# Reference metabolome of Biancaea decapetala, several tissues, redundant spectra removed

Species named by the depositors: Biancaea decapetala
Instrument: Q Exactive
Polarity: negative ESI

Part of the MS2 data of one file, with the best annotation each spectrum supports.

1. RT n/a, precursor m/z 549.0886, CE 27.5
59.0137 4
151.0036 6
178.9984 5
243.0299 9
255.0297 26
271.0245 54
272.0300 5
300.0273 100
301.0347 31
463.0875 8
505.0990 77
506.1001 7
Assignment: Ion C24H21O15-, likely [M-H]- of C24H22O15; structure open.
Chance of each structure for C24H22O15 [M-H]-: Quercetin 3-O-malonylglucoside, O=C(O)CC(=O)OCC1OC(Oc2c(-c3ccc(O)c(O)c3)oc3cc(O)cc(O)c3c2=O)C(O)C(O)C1O 0.30; O=C(O)CC(=O)OC1C(Oc2c(-c3ccc(O)c(O)c3)oc3cc(O)cc(O)c3c2=O)OC(CO)C(O)C1O 0.08; O=C(O)CC(=O)OC1C(O)C(CO)OC(Oc2c(-c3ccc(O)c(O)c3)oc3cc(O)cc(O)c3c2=O)C1O 0.06; not listed 0.56
Peak assignments: 505.0990 C23H21O13- (loss of CO2); 300.0273 C15H8O7-•; 243.0299 C13H7O5-

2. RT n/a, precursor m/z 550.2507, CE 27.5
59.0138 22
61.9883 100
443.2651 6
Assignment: Formula only (level 4): ion C24H40NO13-; adduct uncertain.
Peak assignments: 443.2651 C23H39O8- (loss of CHNO5); 59.0138 C2H3O2-

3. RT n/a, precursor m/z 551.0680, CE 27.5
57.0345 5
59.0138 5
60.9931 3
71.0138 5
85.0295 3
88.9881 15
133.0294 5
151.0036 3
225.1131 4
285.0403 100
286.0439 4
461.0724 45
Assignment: Formula C23H20O16 ([M-H]-), rings plus double bonds: 14. No structure assigned.
Peak assignments: 461.0724 C21H17O12- (loss of C2H2O4); 285.0403 C15H9O6-; 133.0294 C8H5O2-; 88.9881 C2HO4-; 71.0138 C3H3O2-; 59.0138 C2H3O2-; 57.0345 C3H5O-

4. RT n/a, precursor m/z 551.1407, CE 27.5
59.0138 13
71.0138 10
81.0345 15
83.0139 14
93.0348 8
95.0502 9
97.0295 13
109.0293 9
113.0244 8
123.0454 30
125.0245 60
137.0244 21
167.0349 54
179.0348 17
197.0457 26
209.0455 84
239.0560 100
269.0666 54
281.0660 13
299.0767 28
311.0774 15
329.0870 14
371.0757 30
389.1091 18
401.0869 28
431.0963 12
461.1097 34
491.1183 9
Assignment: Ion C25H27O14-, likely [M-H]- of C25H28O14; structure open.
Peak assignments: 461.1097 C22H21O11- (loss of C3H6O3); 389.1091 C16H21O11- (loss of C9H6O3); 311.0774 C14H15O8-; 269.0666 C12H13O7-; 239.0560 C11H11O6-; 209.0455 C10H9O5-; 197.0457 C9H9O5-; 179.0348 C9H7O4-; 167.0349 C8H7O4-; 137.0244 C7H5O3-; 125.0245 C6H5O3-; 123.0454 C7H7O2-; 113.0244 C5H5O3-; 109.0293 C6H5O2-; 97.0295 C5H5O2-; 95.0502 C6H7O-; 93.0348 C6H5O-; 83.0139 C4H3O2-; 81.0345 C5H5O-; 71.0138 C3H3O2-; 59.0138 C2H3O2-

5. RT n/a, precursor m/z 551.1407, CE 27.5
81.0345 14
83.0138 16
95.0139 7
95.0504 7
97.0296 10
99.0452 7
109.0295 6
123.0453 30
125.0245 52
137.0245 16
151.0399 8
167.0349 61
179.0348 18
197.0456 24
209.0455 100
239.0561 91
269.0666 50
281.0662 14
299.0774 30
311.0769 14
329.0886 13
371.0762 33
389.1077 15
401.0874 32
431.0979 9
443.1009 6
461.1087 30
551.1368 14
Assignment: Ion C25H27O14-, likely [M-H]- of C25H28O14; structure open.
Peak assignments: 551.1368 C25H27O14- precursor; 461.1087 C22H21O11- (loss of C3H6O3); 431.0979 C21H19O10- (loss of C4H8O4); 401.0874 C20H17O9- (loss of C5H10O5); 329.0886 C14H17O9-; 311.0769 C14H15O8-; 299.0774 C13H15O8-; 269.0666 C12H13O7-; 239.0561 C11H11O6-; 209.0455 C10H9O5-; 197.0456 C9H9O5-; 179.0348 C9H7O4-; 167.0349 C8H7O4-; 151.0399 C8H7O3-; 137.0245 C7H5O3-; 125.0245 C6H5O3-; 123.0453 C7H7O2-; 109.0295 C6H5O2-; 99.0452 C5H7O2-; 97.0296 C5H5O2-; 95.0504 C6H7O-; 95.0139 C5H3O2-; 83.0138 C4H3O2-; 81.0345 C5H5O-

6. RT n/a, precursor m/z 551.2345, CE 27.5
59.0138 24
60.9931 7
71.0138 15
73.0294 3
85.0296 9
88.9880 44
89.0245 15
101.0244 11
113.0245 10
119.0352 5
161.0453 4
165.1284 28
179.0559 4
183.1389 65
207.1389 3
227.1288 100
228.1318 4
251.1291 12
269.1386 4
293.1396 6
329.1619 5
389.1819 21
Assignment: Ion C24H39O14-, likely [M-H]- of C24H40O14; structure open.
Peak assignments: 389.1819 C18H29O9- (loss of C6H10O5); 329.1619 C16H25O7-; 293.1396 C16H21O5-; 251.1291 C14H19O4-; 227.1288 C12H19O4-; 183.1389 C11H19O2-; 179.0559 C6H11O6-; 165.1284 C11H17O-; 119.0352 C4H7O4-; 113.0245 C5H5O3-; 101.0244 C4H5O3-; 89.0245 C3H5O3-; 88.9880 C2HO4-; 85.0296 C4H5O2-; 71.0138 C3H3O2-; 60.9931 CHO3-; 59.0138 C2H3O2-

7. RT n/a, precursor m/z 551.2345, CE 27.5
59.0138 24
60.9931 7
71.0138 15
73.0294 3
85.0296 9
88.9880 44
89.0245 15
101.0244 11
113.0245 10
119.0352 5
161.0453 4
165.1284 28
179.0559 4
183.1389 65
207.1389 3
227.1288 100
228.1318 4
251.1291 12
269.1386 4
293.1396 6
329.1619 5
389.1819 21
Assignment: Ion C24H39O14-, likely [M-H]- of C24H40O14; structure open.
Peak assignments: 389.1819 C18H29O9- (loss of C6H10O5); 329.1619 C16H25O7-; 293.1396 C16H21O5-; 251.1291 C14H19O4-; 227.1288 C12H19O4-; 183.1389 C11H19O2-; 179.0559 C6H11O6-; 165.1284 C11H17O-; 119.0352 C4H7O4-; 113.0245 C5H5O3-; 101.0244 C4H5O3-; 89.0245 C3H5O3-; 88.9880 C2HO4-; 85.0296 C4H5O2-; 71.0138 C3H3O2-; 60.9931 CHO3-; 59.0138 C2H3O2-

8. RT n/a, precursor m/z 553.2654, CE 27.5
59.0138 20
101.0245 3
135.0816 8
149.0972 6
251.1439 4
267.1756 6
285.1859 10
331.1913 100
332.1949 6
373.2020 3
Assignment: Ion C28H41O11-, likely [M+CH3COO]- of C26H38O9; structure open. Class: Prenol lipids.
Chance of each structure for C26H38O9 [M+CH3COO]-: Paniculoside III, C=C1C(=O)C23CCC4C(C)(C(=O)OC5OC(CO)C(O)C(O)C5O)CCCC4(C)C2C(O)CC1C3 0.08; C=C1C(=O)C23CCC4C(C)(C(=O)OC5OC(CO)C(O)C(O)C5O)CCCC4(C)C2(O)CCC1C3 0.05; not listed 0.87
Peak assignments: 331.1913 C20H27O4-; 285.1859 C19H25O2-; 267.1756 C19H23O-; 251.1439 C18H19O-; 149.0972 C10H13O-; 135.0816 C9H11O-; 59.0138 C2H3O2-

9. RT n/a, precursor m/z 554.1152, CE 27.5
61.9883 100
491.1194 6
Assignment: Precursor ion composition C23H24NO15-; no structure assigned.

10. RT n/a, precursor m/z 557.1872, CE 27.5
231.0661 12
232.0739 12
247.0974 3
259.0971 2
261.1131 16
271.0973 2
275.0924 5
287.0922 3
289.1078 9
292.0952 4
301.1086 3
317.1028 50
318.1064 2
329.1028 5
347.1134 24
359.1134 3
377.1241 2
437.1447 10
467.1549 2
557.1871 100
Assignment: Ion C25H33O14-, likely [M-H]- of C25H34O14; structure open.
Peak assignments: 557.1871 C25H33O14- precursor; 359.1134 C19H19O7- (loss of C6H14O7); 347.1134 C18H19O7-; 329.1028 C18H17O6-; 317.1028 C17H17O6-; 301.1086 C17H17O5-; 289.1078 C16H17O5-; 287.0922 C16H15O5-; 275.0924 C15H15O5-; 261.1131 C15H17O4-; 247.0974 C14H15O4-; 232.0739 C13H12O4-•; 231.0661 C13H11O4-

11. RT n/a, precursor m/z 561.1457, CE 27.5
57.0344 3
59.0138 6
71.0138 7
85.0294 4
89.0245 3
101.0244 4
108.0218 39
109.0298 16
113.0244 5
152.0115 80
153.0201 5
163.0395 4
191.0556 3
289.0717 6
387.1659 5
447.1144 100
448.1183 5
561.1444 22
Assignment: Ion C23H29O16-, likely [M-H]- of C23H30O16; structure open.
Peak assignments: 561.1444 C23H29O16- precursor; 447.1144 C18H23O13- (loss of C5H6O3); 289.0717 C15H13O6-; 163.0395 C9H7O3-; 153.0201 C7H5O4-; 152.0115 C7H4O4-•; 113.0244 C5H5O3-; 109.0298 C6H5O2-; 108.0218 C6H4O2-•; 85.0294 C4H5O2-; 71.0138 C3H3O2-; 59.0138 C2H3O2-

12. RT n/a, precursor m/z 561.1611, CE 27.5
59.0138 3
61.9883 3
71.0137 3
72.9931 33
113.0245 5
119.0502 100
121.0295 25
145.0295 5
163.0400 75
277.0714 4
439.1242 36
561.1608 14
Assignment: The ion is C27H29O13-.
Peak assignments: 561.1608 C27H29O13- precursor; 439.1242 C20H23O11- (loss of C7H6O2); 163.0400 C9H7O3-; 145.0295 C9H5O2-; 121.0295 C7H5O2-; 119.0502 C8H7O-; 113.0245 C5H5O3-; 72.9931 C2HO3-

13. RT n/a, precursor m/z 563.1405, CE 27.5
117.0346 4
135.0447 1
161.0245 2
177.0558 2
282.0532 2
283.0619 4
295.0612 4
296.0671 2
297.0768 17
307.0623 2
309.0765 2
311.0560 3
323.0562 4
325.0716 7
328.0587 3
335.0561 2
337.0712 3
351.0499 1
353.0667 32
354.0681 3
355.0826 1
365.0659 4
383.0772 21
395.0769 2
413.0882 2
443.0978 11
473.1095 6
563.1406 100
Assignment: O=c1cc(-c2ccc(O)cc2)oc2c(C3OC(CO)C(O)C(O)C3O)c(O)c(C3OC(CO)C(O)C3O)c(O)c12 or a close isomer (C26H28O14, [M-H]-).
Chance of each structure for C26H28O14 [M-H]-: Schaftoside, O=c1cc(-c2ccc(O)cc2)oc2c(C3OCC(O)C(O)C3O)c(O)c(C3OC(CO)C(O)C(O)C3O)c(O)c12 0.14; Isoschaftoside, O=c1cc(-c2ccc(O)cc2)oc2c(C3OC(CO)C(O)C(O)C3O)c(O)c(C3OCC(O)C(O)C3O)c(O)c12 0.11; Apigenin 6-C-glucoside 8-C-arabinoside, O=c1cc(-c2ccc(O)cc2)oc2c(C3OC(CO)C(O)C3O)c(O)c(C3OC(CO)C(O)C(O)C3O)c(O)c12 0.05; O=c1cc(-c2ccc(O)cc2)oc2c(C3OC(CO)C(O)C(O)C3O)c(O)c(C3OC(CO)C(O)C3O)c(O)c12 0.03; not listed 0.67
Peak assignments: 563.1406 C26H27O14- precursor; 473.1095 C23H21O11- (loss of C3H6O3); 443.0978 C22H19O10- (loss of C4H8O4); 413.0882 C21H17O9- (loss of C5H10O5); 395.0769 C21H15O8- (loss of C5H12O6); 383.0772 C20H15O8- (loss of C6H12O6); 355.0826 C19H15O7-; 353.0667 C19H13O7-; 335.0561 C19H11O6-; 325.0716 C18H13O6-; 323.0562 C18H11O6-; 311.0560 C17H11O6-; 309.0765 C18H13O5-; 307.0623 C18H11O5-; 297.0768 C17H13O5-; 295.0612 C17H11O5-; 283.0619 C16H11O5-; 177.0558 C10H9O3-; 161.0245 C9H5O3-; 135.0447 C8H7O2-; 117.0346 C8H5O-

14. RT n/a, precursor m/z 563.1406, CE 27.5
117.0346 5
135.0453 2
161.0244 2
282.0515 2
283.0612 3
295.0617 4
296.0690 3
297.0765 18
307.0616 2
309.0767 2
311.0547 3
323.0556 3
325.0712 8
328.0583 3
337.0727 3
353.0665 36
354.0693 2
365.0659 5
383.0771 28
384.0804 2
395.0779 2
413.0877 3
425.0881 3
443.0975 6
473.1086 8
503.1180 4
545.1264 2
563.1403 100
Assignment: The ion is C26H27O14-.
Peak assignments: 563.1403 C26H27O14- precursor; 473.1086 C23H21O11- (loss of C3H6O3); 425.0881 C22H17O9- (loss of C4H10O5); 413.0877 C21H17O9- (loss of C5H10O5); 395.0779 C21H15O8- (loss of C5H12O6); 383.0771 C20H15O8- (loss of C6H12O6); 353.0665 C19H13O7-; 337.0727 C19H13O6-; 309.0767 C18H13O5-; 307.0616 C18H11O5-; 297.0765 C17H13O5-; 295.0617 C17H11O5-; 283.0612 C16H11O5-; 161.0244 C9H5O3-; 135.0453 C8H7O2-; 117.0346 C8H5O-

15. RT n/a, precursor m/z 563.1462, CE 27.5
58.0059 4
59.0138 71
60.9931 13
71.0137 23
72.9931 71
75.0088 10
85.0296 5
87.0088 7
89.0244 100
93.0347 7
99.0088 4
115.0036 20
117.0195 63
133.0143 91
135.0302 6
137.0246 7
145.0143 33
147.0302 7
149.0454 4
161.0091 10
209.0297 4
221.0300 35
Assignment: Ion C19H31O19-, likely [M-H]- of C19H32O19; structure open.
Peak assignments: 221.0300 C7H9O8-; 161.0091 C5H5O6-; 149.0454 C5H9O5-; 147.0302 C5H7O5-; 145.0143 C5H5O5-; 137.0246 C7H5O3-; 135.0302 C4H7O5-; 133.0143 C4H5O5-; 117.0195 C4H5O4-; 115.0036 C4H3O4-; 99.0088 C4H3O3-; 93.0347 C6H5O-; 89.0244 C3H5O3-; 87.0088 C3H3O3-; 85.0296 C4H5O2-; 75.0088 C2H3O3-; 72.9931 C2HO3-; 71.0137 C3H3O2-; 60.9931 CHO3-; 59.0138 C2H3O2-

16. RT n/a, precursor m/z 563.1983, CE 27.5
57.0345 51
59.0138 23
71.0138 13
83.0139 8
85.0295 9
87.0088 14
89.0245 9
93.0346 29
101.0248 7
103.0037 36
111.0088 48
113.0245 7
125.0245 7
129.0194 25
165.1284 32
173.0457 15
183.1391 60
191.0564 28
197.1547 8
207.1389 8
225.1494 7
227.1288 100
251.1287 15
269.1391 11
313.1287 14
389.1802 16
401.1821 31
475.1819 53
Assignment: Tentative composition C24H35O15-.
Peak assignments: 475.1819 C21H31O12- (loss of C3H4O3); 401.1821 C19H29O9- (loss of C5H6O6); 269.1391 C14H21O5-; 251.1287 C14H19O4-; 227.1288 C12H19O4-; 225.1494 C13H21O3-; 207.1389 C13H19O2-; 197.1547 C12H21O2-; 191.0564 C7H11O6-; 183.1391 C11H19O2-; 173.0457 C7H9O5-; 165.1284 C11H17O-; 129.0194 C5H5O4-; 125.0245 C6H5O3-; 113.0245 C5H5O3-; 111.0088 C5H3O3-; 103.0037 C3H3O4-; 101.0248 C4H5O3-; 93.0346 C6H5O-; 89.0245 C3H5O3-; 87.0088 C3H3O3-; 85.0295 C4H5O2-; 83.0139 C4H3O2-; 71.0138 C3H3O2-; 59.0138 C2H3O2-; 57.0345 C3H5O-

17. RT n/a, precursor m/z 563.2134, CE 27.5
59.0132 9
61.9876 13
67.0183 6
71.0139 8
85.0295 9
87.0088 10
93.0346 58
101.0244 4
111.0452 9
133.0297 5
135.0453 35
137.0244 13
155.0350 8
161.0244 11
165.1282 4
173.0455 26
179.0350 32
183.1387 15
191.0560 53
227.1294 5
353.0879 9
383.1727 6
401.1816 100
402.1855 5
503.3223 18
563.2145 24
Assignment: Tentative composition C28H35O12-.
Peak assignments: 563.2145 C28H35O12- precursor; 401.1816 C19H29O9- (loss of C9H6O3); 383.1727 C19H27O8- (loss of C9H8O4); 353.0879 C16H17O9-; 227.1294 C12H19O4-; 191.0560 C7H11O6-; 183.1387 C11H19O2-; 179.0350 C9H7O4-; 173.0455 C7H9O5-; 165.1282 C11H17O-; 161.0244 C9H5O3-; 155.0350 C7H7O4-; 137.0244 C7H5O3-; 135.0453 C8H7O2-; 133.0297 C8H5O2-; 111.0452 C6H7O2-; 101.0244 C4H5O3-; 93.0346 C6H5O-; 87.0088 C3H3O3-; 85.0295 C4H5O2-; 71.0139 C3H3O2-; 67.0183 C4H3O-; 59.0132 C2H3O2-

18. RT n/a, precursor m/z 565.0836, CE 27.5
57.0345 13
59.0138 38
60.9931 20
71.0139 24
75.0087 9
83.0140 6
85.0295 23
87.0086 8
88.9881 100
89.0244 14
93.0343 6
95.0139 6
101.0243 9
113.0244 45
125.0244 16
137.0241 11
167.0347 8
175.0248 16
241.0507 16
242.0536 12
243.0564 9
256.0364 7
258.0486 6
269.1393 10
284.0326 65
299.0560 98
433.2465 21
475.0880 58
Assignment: Tentative composition C24H21O16-.
Peak assignments: 475.0880 C22H19O12- (loss of C2H2O4); 299.0560 C16H11O6-; 284.0326 C15H8O6-•; 241.0507 C14H9O4-; 175.0248 C6H7O6-; 167.0347 C8H7O4-; 137.0241 C7H5O3-; 125.0244 C6H5O3-; 113.0244 C5H5O3-; 101.0243 C4H5O3-; 95.0139 C5H3O2-; 93.0343 C6H5O-; 89.0244 C3H5O3-; 88.9881 C2HO4-; 87.0086 C3H3O3-; 85.0295 C4H5O2-; 83.0140 C4H3O2-; 75.0087 C2H3O3-; 71.0139 C3H3O2-; 60.9931 CHO3-; 59.0138 C2H3O2-; 57.0345 C3H5O-

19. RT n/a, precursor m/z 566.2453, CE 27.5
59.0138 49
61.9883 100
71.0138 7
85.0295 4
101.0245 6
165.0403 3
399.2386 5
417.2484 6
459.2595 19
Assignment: Tentative composition C24H40NO14-.
Peak assignments: 459.2595 C23H39O9- (loss of CHNO5); 399.2386 C21H35O7- (loss of C3H5NO7); 101.0245 C4H5O3-; 71.0138 C3H3O2-; 59.0138 C2H3O2-

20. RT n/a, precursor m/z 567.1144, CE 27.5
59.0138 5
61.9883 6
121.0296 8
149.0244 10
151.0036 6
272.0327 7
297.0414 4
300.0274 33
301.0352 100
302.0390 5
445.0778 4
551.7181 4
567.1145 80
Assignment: Ion C28H23O13-, likely [M-H]- of C28H24O13; structure open. Class: Flavonoids.
Peak assignments: 567.1145 C28H23O13- precursor; 445.0778 C21H17O11- (loss of C7H6O2); 301.0352 C15H9O7-; 300.0274 C15H8O7-•; 149.0244 C8H5O3-; 121.0296 C7H5O2-; 59.0138 C2H3O2-

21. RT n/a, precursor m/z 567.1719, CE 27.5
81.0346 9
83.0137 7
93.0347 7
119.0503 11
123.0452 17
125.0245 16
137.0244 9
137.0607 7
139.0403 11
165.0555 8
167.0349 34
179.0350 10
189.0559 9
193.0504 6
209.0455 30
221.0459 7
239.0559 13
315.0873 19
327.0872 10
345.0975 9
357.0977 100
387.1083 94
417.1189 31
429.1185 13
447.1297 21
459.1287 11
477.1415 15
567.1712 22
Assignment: Ion C26H31O14-, likely [M-H]- of C26H32O14; structure open.
Peak assignments: 567.1712 C26H31O14- precursor; 477.1415 C23H25O11- (loss of C3H6O3); 447.1297 C22H23O10- (loss of C4H8O4); 429.1185 C22H21O9- (loss of C4H10O5); 417.1189 C21H21O9- (loss of C5H10O5); 387.1083 C20H19O8- (loss of C6H12O6); 357.0977 C19H17O7-; 345.0975 C18H17O7-; 327.0872 C18H15O6-; 315.0873 C17H15O6-; 239.0559 C11H11O6-; 221.0459 C11H9O5-; 209.0455 C10H9O5-; 193.0504 C10H9O4-; 189.0559 C11H9O3-; 179.0350 C9H7O4-; 167.0349 C8H7O4-; 165.0555 C9H9O3-; 139.0403 C7H7O3-; 137.0607 C8H9O2-; 137.0244 C7H5O3-; 125.0245 C6H5O3-; 123.0452 C7H7O2-; 119.0503 C8H7O-; 93.0347 C6H5O-; 83.0137 C4H3O2-; 81.0346 C5H5O-

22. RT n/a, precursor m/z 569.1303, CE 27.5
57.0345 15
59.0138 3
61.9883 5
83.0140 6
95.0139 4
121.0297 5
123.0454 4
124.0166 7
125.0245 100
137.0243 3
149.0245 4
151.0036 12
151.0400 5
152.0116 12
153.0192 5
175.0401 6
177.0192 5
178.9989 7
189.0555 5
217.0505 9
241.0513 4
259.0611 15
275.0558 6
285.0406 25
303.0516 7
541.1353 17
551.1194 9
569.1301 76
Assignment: Ion C28H25O13-, likely [M-H]- of C28H26O13; structure open.
Peak assignments: 569.1301 C28H25O13- precursor; 551.1194 C28H23O12- (loss of H2O); 541.1353 C27H25O12- (loss of CO); 303.0516 C15H11O7-; 285.0406 C15H9O6-; 275.0558 C14H11O6-; 259.0611 C14H11O5-; 217.0505 C12H9O4-; 189.0555 C11H9O3-; 177.0192 C9H5O4-; 175.0401 C10H7O3-; 153.0192 C7H5O4-; 152.0116 C7H4O4-•; 151.0400 C8H7O3-; 149.0245 C8H5O3-; 125.0245 C6H5O3-; 123.0454 C7H7O2-; 121.0297 C7H5O2-; 83.0140 C4H3O2-; 57.0345 C3H5O-
